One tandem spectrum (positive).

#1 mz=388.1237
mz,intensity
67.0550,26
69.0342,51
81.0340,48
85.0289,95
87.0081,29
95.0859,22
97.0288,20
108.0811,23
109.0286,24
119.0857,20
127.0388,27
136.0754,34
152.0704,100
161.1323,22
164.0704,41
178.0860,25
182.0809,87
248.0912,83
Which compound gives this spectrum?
Composition C16H22NO10+; not identified further. (p = 0.97). Energy setting: 27.5.
Assigned peaks: 248.0912 C13H14NO4+; 182.0809 C9H12NO3+; 178.0860 C10H12NO2+; 164.0704 C9H10NO2+; 161.1323 C12H17+; 152.0704 C8H10NO2+; 136.0754 C8H10NO+; 127.0388 C6H7O3+; 119.0857 C9H11+; 109.0286 C6H5O2+; 108.0811 C7H10N+; 97.0288 C5H5O2+; 95.0859 C7H11+; 87.0081 C3H3O3+; 85.0289 C4H5O2+; 81.0340 C5H5O+; 69.0342 C4H5O+; 67.0550 C5H7+

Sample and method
Study organism: Alsophila spinulosa
Instrument: Q Exactive
Dataset: Reference metabolome of Alsophila spinulosa, several tissues, redundant spectra removed
